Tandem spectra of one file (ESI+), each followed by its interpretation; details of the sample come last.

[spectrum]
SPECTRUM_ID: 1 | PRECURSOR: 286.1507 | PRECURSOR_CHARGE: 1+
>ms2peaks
70.0652|100 <C4H8N+>; 189.0869|86 <C7H13N2O4+ (loss of C4H7N3)>; 86.0601|38 <C4H8NO+>; 226.8457|9; 116.0707|6 <C5H10NO2+ (loss of C6H10N4O2)>;
84.0445|5 <C4H6NO+>; 114.0549|5 <C5H8NO2+ (loss of C6H12N4O2)>; 142.0498|4; 198.1237|4; 226.8487|3;
85.0285|3; 227.1017|3; 68.0496|2; 112.0868|2; 115.0865|2;
154.0608|2
Interpretation: The ion is C11H20N5O4+. Class: Carboxylic acids and derivatives. Energy setting: 30.

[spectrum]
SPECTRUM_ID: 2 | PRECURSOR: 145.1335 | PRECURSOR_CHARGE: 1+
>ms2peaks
145.1334|100 <C7H17N2O+ precursor>; 128.1069|78 <C7H14NO+ (loss of NH3)>; 100.0757|17 <C5H10NO+ (loss of C2H7N)>; 84.0809|14 <C5H10N+ (loss of C2H7NO)>; 82.0652|12 <C5H8N+ (loss of C2H9NO)>;
121.9661|7; 110.0964|7 <C7H12N+ (loss of H2O + NH3)>; 58.0652|6 <C3H8N+ (loss of C4H9NO)>; 98.0965|6 <C6H12N+ (loss of CH5NO)>; 128.0706|5;
56.0495|4 <C3H6N+ (loss of C4H11NO)>; 99.0634|4; 84.9598|2; 86.0965|2; 70.0652|2;
85.0285|2
Interpretation: The ion is C7H17N2O+. Energy setting: 30.

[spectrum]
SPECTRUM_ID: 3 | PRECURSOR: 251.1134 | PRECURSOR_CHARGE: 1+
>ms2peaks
110.0712|100 <C5H8N3+ (loss of C6H7NO3)>; 223.1189|16 <C10H15N4O2+ (loss of CO)>; 84.0808|14 <C5H10N+ (loss of C6H5N3O3)>; 122.0963|12 <C8H12N+ (loss of C3H3N3O3)>; 251.1143|11 <C11H15N4O3+ precursor>;
114.0549|6 <C5H8NO2+ (loss of C6H7N3O)>; 187.0865|5; 226.8495|5; 154.0475|4; 130.0862|4 <C6H12NO2+ (loss of C5H3N3O)>;
206.1538|4; 72.0808|4; 215.0815|3; 226.8449|3; 226.8536|2;
164.0818|2; 72.0445|2; 95.0604|2; 83.0604|2; 226.8564|2
Interpretation: The ion is C11H15N4O3+. Energy setting: 30.

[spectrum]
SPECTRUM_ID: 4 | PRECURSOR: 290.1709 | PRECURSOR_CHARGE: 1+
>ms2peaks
290.1712|100 <C12H24N3O5+ precursor>; 231.0975|56 <C9H15N2O5+ (loss of C3H9N)>; 196.0604|52; 214.0709|29; 84.0808|19 <C5H10N+>;
84.0445|17 <C4H6NO+>; 101.0709|14 <C4H9N2O+ (loss of C8H15NO4)>; 120.0655|14 <C4H10NO3+ (loss of C8H14N2O2)>; 102.0550|12 <C4H8NO2+ (loss of C8H16N2O3)>; 93.0699|11 <C7H9+ (loss of C5H15N3O5)>;
168.0655|10; 130.0498|10 <C5H8NO3+ (loss of C7H16N2O2)>; 150.0550|10 <C8H8NO2+ (loss of C4H16N2O3)>; 169.1222|9 <C10H17O2+ (loss of C2H7N3O3)>; 125.0418|9;
154.0475|8; 122.0600|8 <C7H8NO+ (loss of C5H16N2O4)>; 130.0862|7 <C6H12NO2+ (loss of C6H12N2O3)>; 272.1317|6; 213.0869|6 <C9H13N2O4+ (loss of C3H11NO)>;
226.8492|5; 72.0809|4 <C4H10N+>
Interpretation: The ion is C12H24N3O5+. This ion alone may not settle the call. Energy setting: 30.

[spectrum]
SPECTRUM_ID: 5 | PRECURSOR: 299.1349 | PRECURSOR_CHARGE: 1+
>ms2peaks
110.0712|100 <C5H8N3+ (loss of C7H11NO5)>; 299.1353|94 <C12H19N4O5+ precursor>; 156.0767|72 <C6H10N3O2+ (loss of C6H9NO3)>; 144.0654|14 <C6H10NO3+ (loss of C6H9N3O2)>; 226.8517|8;
102.0549|8 <C4H8NO2+ (loss of C8H11N3O3)>; 100.0756|6 <C5H10NO+ (loss of C7H9N3O4)>; 226.8441|5; 125.0711|5 <C6H9N2O+ (loss of C6H10N2O4)>; 253.1297|5 <C11H17N4O3+ (loss of CH2O2)>;
281.1250|5 <C12H17N4O4+ (loss of H2O)>; 169.1338|4; 95.0605|4; 171.0767|4; 164.0819|3;
126.0547|3; 72.0444|3; 226.8592|2; 210.0871|2; 84.0808|2;
254.1135|2
Interpretation: Likely formula C12H18N4O5 ([M+H]+, ion C12H19N4O5+). Energy setting: 30.
Structure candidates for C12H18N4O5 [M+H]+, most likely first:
  CC(O)C(=O)NCCC(=O)NC(Cc1cnc[nH]1)C(=O)O (in silico) 18%
  other 82%

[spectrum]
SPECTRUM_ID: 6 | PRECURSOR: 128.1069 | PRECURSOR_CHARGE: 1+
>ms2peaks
82.0652|100 <C5H8N+ (loss of C2H6O)>; 128.1068|84 <C7H14NO+ precursor>; 100.0757|16 <C5H10NO+ (loss of C2H4)>; 84.0808|10 <C5H10N+ (loss of C2H4O)>; 110.0964|6 <C7H12N+ (loss of H2O)>;
98.0965|4 <C6H12N+ (loss of CH2O)>; 110.0599|4; 55.0542|3; 83.0604|3; 70.0651|3;
80.0495|2
Interpretation: The ion is C7H14NO+. Co-elutes with scan 2, which gives this ion as a fragment: possibly formed in the source. Energy setting: 30.

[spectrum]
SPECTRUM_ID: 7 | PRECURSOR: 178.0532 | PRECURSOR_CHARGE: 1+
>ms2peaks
91.0213|100 <C3H7OS+ (loss of C3H5NO2)>; 88.0394|98 <C3H6NO2+ (loss of C3H6OS)>; 178.0531|38 <C6H12NO3S+ precursor>; 73.0107|37 <C3H5S+ (loss of C3H7NO3)>; 42.0338|7 <C2H4N+ (loss of C4H8O3S)>;
68.0496|6 <C4H6N+ (loss of C2H6O3S)>; 44.9793|6 <CHS+ (loss of C5H11NO3)>; 114.0550|5 <C5H8NO2+ (loss of CH4OS)>; 137.0140|4; 102.0913|4;
120.0113|4; 74.0237|3; 132.0654|3; 60.0809|3; 176.0710|3;
119.0340|3
Interpretation: The ion is C6H12NO3S+. Class: Carboxylic acids and derivatives. Energy setting: 30.

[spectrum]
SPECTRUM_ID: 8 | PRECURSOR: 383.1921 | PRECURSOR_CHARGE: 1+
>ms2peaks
383.1927|100 <C17H27N4O6+ precursor>; 286.1397|34 <C12H20N3O5+ (loss of C5H7NO)>; 70.0652|32 <C4H8N+>; 116.0706|27 <C5H10NO2+>; 173.0920|26 <C7H13N2O3+>;
86.0601|14 <C4H8NO+>; 171.0764|13 <C7H11N2O3+>; 207.1491|11 <C12H19N2O+ (loss of C5H8N2O5)>; 143.0815|7 <C6H11N2O2+>; 114.0549|6 <C5H8NO2+>;
142.0498|5 <C6H8NO3+>; 251.1025|5 <C12H15N2O4+ (loss of C5H12N2O2)>; 246.0795|4; 226.8485|4; 207.1128|4 <C11H15N2O2+ (loss of C6H12N2O4)>;
228.0688|4; 226.8436|3; 189.1386|2 <C12H17N2+ (loss of C5H10N2O6)>; 211.1077|2 <C10H15N2O3+ (loss of C7H12N2O3)>; 226.8554|2;
221.1234|2; 132.0809|2 <C9H10N+>
Interpretation: Likely formula C17H26N4O6 ([M+H]+, ion C17H27N4O6+). Energy setting: 30.
Structure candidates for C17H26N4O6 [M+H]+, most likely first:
  O=C(O)C1CCCN1C(=O)CNC(=O)C1CC(O)CN1C(=O)C1CCCN1 (in silico) 20%
  other 80%

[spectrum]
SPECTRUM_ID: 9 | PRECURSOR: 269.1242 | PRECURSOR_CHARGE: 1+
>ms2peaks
110.0712|100 <C5H8N3+ histidine immonium>; 269.1244|75 <C11H17N4O4+ precursor>; 156.0767|69 <C6H10N3O2+ (*NC(Cc1cnc[nH]1)C(=O)O)>; 84.0809|16; 114.0549|12 <C5H8NO2+ (*C(=O)CCNC(C)=O)>;
140.0706|10; 72.0445|8 <C3H6NO+ (loss of C8H11N3O3)>; 223.1188|8 <C10H15N4O2+ (loss of CH2O2)>; 251.1138|6 <C11H15N4O3+ (loss of H2O)>; 226.8491|4;
95.0604|4 <C5H7N2+ (loss of C6H10N2O4)>; 130.0862|3; 226.8459|3; 164.0817|3 <C8H10N3O+ (loss of C3H7NO3)>; 210.0872|3 <C9H12N3O3+ (*CCC(=O)NC(Cc1cnc[nH]1)C(=O)O)>;
226.8546|2; 224.1280|2
Interpretation: N-Acetyl-L-carnosine, C11H16N4O4, [M+H]+, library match (level 2). SMILES CC(=O)NCCC(=O)NC(Cc1cnc[nH]1)C(=O)O. (Peptidomimetics). Energy setting: 30.

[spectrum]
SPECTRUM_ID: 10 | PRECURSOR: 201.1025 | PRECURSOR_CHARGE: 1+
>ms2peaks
201.1021|100 <C12H13N2O+ precursor>; 160.0757|10 <C10H10NO+ (loss of C2H3N)>; 184.0757|8 <C12H10NO+ (loss of NH3)>; 68.0495|2 <C4H6N+ (loss of C8H7NO)>; 186.0788|2;
172.0757|1 <C11H10NO+ (loss of CH3N)>; 130.1055|1; 72.0808|1; 158.0601|1 <C10H8NO+ (loss of C2H5N)>; 129.1022|1;
174.0913|1 <C11H12NO+ (loss of HCN)>; 86.0964|1; 84.0808|1; 73.0842|1
Interpretation: Putatively Harmalol (C12H12N2O, [M+H]+): C1CN=C(C)c2[nH]c3cc(O)ccc3c21. Energy setting: 30.

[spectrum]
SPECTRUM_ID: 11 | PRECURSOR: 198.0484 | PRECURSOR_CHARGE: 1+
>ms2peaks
198.0485|100 <C5H9N3NaO4+ precursor>; 110.0712|68; 180.0379|58 <C5H7N3NaO3+ (loss of H2O)>; 82.0377|31; 139.0002|24 <C4H4NaO4+ (loss of CH5N3)>;
152.0818|20; 156.0767|19; 95.0604|18 <C5H7N2+ (loss of H2NNaO4)>; 170.0836|12; 154.1338|10;
124.0867|10; 60.0557|9; 180.0766|8; 109.0760|8; 170.0924|6;
181.0800|5; 83.0217|4; 60.0808|4; 156.0270|3 <C4H7NNaO4+ (loss of CH2N2)>; 152.0700|3
Interpretation: The ion is C5H9N3NaO4+. Energy setting: 30.
Structure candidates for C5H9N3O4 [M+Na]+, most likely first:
  Guanidinosuccinate, N=C(N)NC(CC(=O)O)C(=O)O 25%
  other 75%

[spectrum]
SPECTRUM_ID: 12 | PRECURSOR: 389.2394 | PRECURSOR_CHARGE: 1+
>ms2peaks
129.1022|100 <C6H13N2O+>; 389.2393|94 <C17H33N4O6+ precursor>; 84.0808|57 <C5H10N+>; 258.1447|23 <C11H20N3O4+ (loss of C6H13NO2)>; 198.1235|12 <C9H16N3O2+ (loss of C8H17NO4)>;
102.0550|8 <C4H8NO2+>; 226.1187|6 <C10H16N3O3+ (loss of C7H17NO3)>; 226.8527|5; 88.0394|4 <C3H6NO2+>; 86.0964|4 <C5H12N+>;
209.0921|4 <C10H13N2O3+ (loss of C7H20N2O3)>; 260.1974|4; 215.1395|4; 240.1342|3; 276.1557|3;
130.0861|3; 147.1126|3; 241.1183|3; 372.2106|3; 101.1074|2;
153.1022|2
Interpretation: Likely formula C17H32N4O6 ([M+H]+, ion C17H33N4O6+). Class: Polypeptides. Energy setting: 30.
Structure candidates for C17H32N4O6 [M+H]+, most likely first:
  Glu-Lys-Leu, CC(C)CC(NC(=O)C(CCCCN)NC(=O)C(N)CCC(=O)O)C(=O)O 15%
  Glu-Lys-Ile, CCC(C)C(NC(=O)C(CCCCN)NC(=O)C(N)CCC(=O)O)C(=O)O 5%
  other 80%

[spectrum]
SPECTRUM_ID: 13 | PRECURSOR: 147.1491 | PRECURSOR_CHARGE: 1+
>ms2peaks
86.0965|100 <C5H12N+ (loss of C2H7NO)>; 147.1491|26 <C7H19N2O+ precursor>; 101.0168|8; 101.0790|4; 88.0393|4;
83.0685|3
Interpretation: Likely formula C7H18N2O ([M+H]+, ion C7H19N2O+). Energy setting: 30.

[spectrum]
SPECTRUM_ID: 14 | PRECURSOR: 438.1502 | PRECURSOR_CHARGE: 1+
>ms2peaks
438.1507|100 <C19H24N3O9+ precursor>; 244.1080|59 <C13H14N3O2+ (loss of C6H10O7)>; 262.1186|30 <C13H16N3O3+ (loss of C6H8O6)>; 114.0661|29 <C4H8N3O+>; 120.0443|24 <C7H6NO+>;
220.1080|22 <C11H14N3O2+>; 83.0604|15 <C4H7N2+>; 396.1403|8 <C17H22N3O8+ (loss of C2H2O)>; 420.1400|6 <C19H22N3O8+ (loss of H2O)>; 203.0814|5 <C11H11N2O2+>;
56.0495|5 <C3H6N+>; 175.0866|4 <C10H11N2O+>; 156.0807|3 <C11H10N+>; 296.0764|3 <C13H14NO7+ (loss of C6H10N2O2)>; 85.0762|2 <C4H9N2+>;
226.8523|2; 110.0600|2 <C6H8NO+>; 300.1343|2; 189.0656|2; 85.0284|2;
183.0918|2; 144.0809|1
Interpretation: Ion formula probably C19H24N3O9+. Energy setting: 30.

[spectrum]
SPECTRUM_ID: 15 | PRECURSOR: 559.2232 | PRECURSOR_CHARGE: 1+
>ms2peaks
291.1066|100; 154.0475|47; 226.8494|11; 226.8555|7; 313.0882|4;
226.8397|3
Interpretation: Likely formula C11H16N4O4 ([2M+Na]+, ion C22H32N8NaO8+). This ion alone may not settle the call. Energy setting: 30.

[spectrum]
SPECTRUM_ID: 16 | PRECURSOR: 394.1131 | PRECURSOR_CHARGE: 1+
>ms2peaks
218.0810|100 <C12H12NO3+ (loss of C6H8O6)>; 174.0913|52 <C11H12NO+>; 394.1132|12 <C18H20NO9+ precursor>; 200.0705|12 <C12H10NO2+ (loss of C6H10O7)>; 159.0678|8;
143.0729|4; 173.0835|3
Interpretation: Ion formula probably C18H20NO9+. Energy setting: 30.

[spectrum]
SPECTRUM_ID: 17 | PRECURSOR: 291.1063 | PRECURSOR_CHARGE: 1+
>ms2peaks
291.1063|100 <C11H16N4NaO4+ precursor>; 154.0474|92 <C5H9NNaO3+ (loss of C6H7N3O)>; 132.0532|6 <C5H7N3Na+ (loss of C6H9NO4)>; 178.0586|4 <C6H9N3NaO2+ (loss of C5H7NO2)>; 226.8501|3;
226.8531|3; 84.0809|2; 226.8416|2
Interpretation: The ion is C11H16N4NaO4+. May be an in-source fragment of scan 15. Energy setting: 30.

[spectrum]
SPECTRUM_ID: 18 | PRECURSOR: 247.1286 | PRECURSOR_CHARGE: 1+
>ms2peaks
72.0809|100 <C4H10N+ (loss of C6H9NO5)>; 118.0862|80 <C5H12NO2+ (loss of C5H7NO3)>; 247.1284|75 <C10H19N2O5+ precursor>; 84.0445|56 <C4H6NO+ (loss of C6H13NO4)>; 84.0808|41 <C5H10N+ (loss of C5H9NO5)>;
100.0757|30 <C5H10NO+ (loss of C5H9NO4)>; 90.0550|29 <C3H8NO2+ (loss of C7H11NO3)>; 188.0917|26 <C8H14NO4+ (loss of C2H5NO)>; 184.0968|25 <C9H14NO3+ (loss of CH5NO2)>; 146.0811|23 <C6H12NO3+ (loss of C4H7NO2)>;
142.0862|22 <C7H12NO2+ (loss of C3H7NO3)>; 86.0965|19 <C5H12N+ (loss of C5H7NO5)>; 157.0608|19 <C6H9N2O3+ (loss of C4H10O2)>; 130.0499|18 <C5H8NO3+ (loss of C5H11NO2)>; 230.1022|18 <C10H16NO5+ (loss of NH3)>;
175.1189|13; 201.1232|12 <C9H17N2O3+ (loss of CH2O2)>; 115.0389|11 <C5H7O3+ (loss of C5H12N2O2)>; 70.0652|11 <C4H8N+ (loss of C6H11NO5)>; 97.0284|10 <C5H5O2+ (loss of C5H14N2O3)>;
111.0552|10 <C5H7N2O+ (loss of C5H12O4)>; 116.0705|10 <C5H10NO2+ (loss of C5H9NO3)>
Interpretation: Likely formula C10H18N2O5 ([M+H]+, ion C10H19N2O5+). Class: Carboxylic acids and derivatives. Energy setting: 30.
Structure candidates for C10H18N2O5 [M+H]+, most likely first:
  gamma-glutamylvaline, CC(C)C(NC(=O)CCC(N)C(=O)O)C(=O)O 26%
  other 74%

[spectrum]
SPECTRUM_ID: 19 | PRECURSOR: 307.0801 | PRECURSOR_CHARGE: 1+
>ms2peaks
307.0803|100 <C11H16KN4O4+ precursor>; 170.0213|12 <C5H9KNO3+ (loss of C6H7N3O)>; 139.0389|5; 226.8454|4; 226.8492|3;
226.8435|3; 226.8527|3; 104.1070|2 <C5H14NO+>; 226.8561|2; 289.0779|1;
226.8403|1; 143.0564|1 <C4H7N4O2+ (loss of C7H9KO2)>; 226.8589|1; 182.1172|1 <C10H16NO2+ (loss of CKN3O2)>
Interpretation: The ion is C11H16KN4O4+. This ion alone may not settle the call. Energy setting: 30.

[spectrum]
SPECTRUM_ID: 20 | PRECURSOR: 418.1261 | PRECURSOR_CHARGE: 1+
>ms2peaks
418.1263|100 <C18H25ClNO8+ precursor>; 207.0570|80 <C12H12ClO+>; 125.0152|53 <C7H6Cl+>; 225.0676|37 <C12H14ClO2+ (loss of C6H11NO6)>; 179.0621|36 <C11H12Cl+>;
138.9944|24 <C7H4ClO+>; 85.0285|20 <C4H5O2+>; 141.0182|19 <C6H5O4+>; 154.0721|12; 286.1145|11;
189.0465|10 <C12H10Cl+>; 113.0233|10 <C5H5O3+>; 226.8496|10; 131.0339|8 <C5H7O4+>; 67.0543|8 <C5H7+>;
226.8567|7; 73.0285|7 <C3H5O2+>; 225.0491|6; 226.8430|6; 153.0698|5 <C12H9+>;
159.0287|4 <C6H7O5+>; 226.8593|4
Interpretation: Likely formula C18H21ClO8 ([M+NH4]+, ion C18H25ClNO8+). Class: Organooxygen compounds. Energy setting: 30.
Structure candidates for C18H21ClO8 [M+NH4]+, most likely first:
  O=C(O)C1OC(OC2(c3ccccc3Cl)CCCCC2=O)C(O)C(O)C1O (in silico) 18%
  other 82%

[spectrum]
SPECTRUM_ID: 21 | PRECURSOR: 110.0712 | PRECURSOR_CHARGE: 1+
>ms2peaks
110.0712|100 <C5H8N3+ precursor>; 83.0605|12 <C4H7N2+ (loss of HCN)>; 93.0448|8 <C5H5N2+ (loss of NH3)>; 92.0165|6; 59.0730|5;
82.0652|4; 58.0652|4; 69.0448|1 <C3H5N2+ (loss of C2H3N)>; 67.0543|1; 81.0448|1 <C4H5N2+ (loss of CH3N)>;
56.0495|1 <C3H6N+ (loss of C2H2N2)>; 80.0495|1; 81.0574|1; 65.0386|1; 68.0496|1 <C4H6N+ (loss of CH2N2)>
Interpretation: The ion is C5H8N3+. Possibly formed in the source. Energy setting: 30.

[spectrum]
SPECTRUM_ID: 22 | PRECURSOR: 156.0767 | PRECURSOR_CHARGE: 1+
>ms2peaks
110.0712|100 <C5H8N3+ (loss of CH2O2)>; 84.0808|93 <C5H10N+ (loss of CN2O2)>; 156.0767|43 <C6H10N3O2+ precursor>; 85.0761|15 <C4H9N2+ (loss of C2HNO2)>; 72.0808|13 <C4H10N+ (loss of C2N2O2)>;
138.0549|7; 95.0604|6 <C5H7N2+ (loss of CH3NO2)>; 114.0661|5 <C4H8N3O+ (loss of C2H2O)>; 83.0605|4 <C4H7N2+ (loss of C2H3NO2)>; 93.0448|3
Interpretation: The ion is C6H10N3O2+. Class: Carboxylic acids and derivatives. Possibly formed in the source. Energy setting: 30.

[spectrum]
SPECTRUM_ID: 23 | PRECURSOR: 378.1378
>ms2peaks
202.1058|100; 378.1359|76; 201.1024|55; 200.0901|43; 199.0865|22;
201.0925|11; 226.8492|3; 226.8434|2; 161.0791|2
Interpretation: Unassigned. Energy setting: 30.

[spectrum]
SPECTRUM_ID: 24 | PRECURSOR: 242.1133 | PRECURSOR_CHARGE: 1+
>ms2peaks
242.1137|100 <C10H16N3O4+ precursor>; 109.0761|43 <C6H9N2+ (loss of C4H7NO4)>; 104.1071|16; 110.0712|16 <C5H8N3+ (loss of C5H8O4)>; 170.0925|12 <C7H12N3O2+ (loss of C3H4O2)>;
156.0768|12 <C6H10N3O2+ (loss of C4H6O2)>; 96.0683|9; 153.0659|8 <C7H9N2O2+ (loss of C3H7NO2)>; 126.1027|8 <C6H12N3+ (loss of C4H4O4)>; 225.1077|7;
196.1078|7 <C9H14N3O2+ (loss of CH2O2)>; 80.0496|6 <C5H6N+ (loss of C5H10N2O4)>; 200.0817|6; 198.1235|6 <C9H16N3O2+ (loss of CO2)>; 84.0809|5 <C5H10N+ (loss of C5H6N2O4)>;
111.0553|5 <C5H7N2O+ (loss of C5H9NO3)>; 112.0506|4 <C4H6N3O+ (loss of C6H10O3)>; 111.0746|4; 226.8451|4; 171.0960|4;
226.8549|4; 184.0733|4
Interpretation: Likely formula C10H15N3O4 ([M+H]+, ion C10H16N3O4+). Energy setting: 30.
Structure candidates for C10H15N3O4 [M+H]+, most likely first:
  CC(NC(Cc1cncn1C)C(=O)O)C(=O)O 23%
  Cn1cncc1CC(NC(=O)CCO)C(=O)O (in silico) 13%
  CC(O)C(=O)NC(Cc1cncn1C)C(=O)O (in silico) 4%
  other 60%

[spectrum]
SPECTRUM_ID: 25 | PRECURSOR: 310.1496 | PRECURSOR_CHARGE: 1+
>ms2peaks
130.0862|100 <C6H12NO2+ (loss of C6H12O6)>; 310.1497|67 <C12H24NO8+ precursor>; 112.0756|28 <C6H10NO+ (loss of C6H14O7)>; 87.0441|9 <C4H7O2+>; 226.8463|7;
85.0284|4; 292.1394|3; 84.0808|3
Interpretation: Ion formula probably C12H24NO8+. Energy setting: 30.
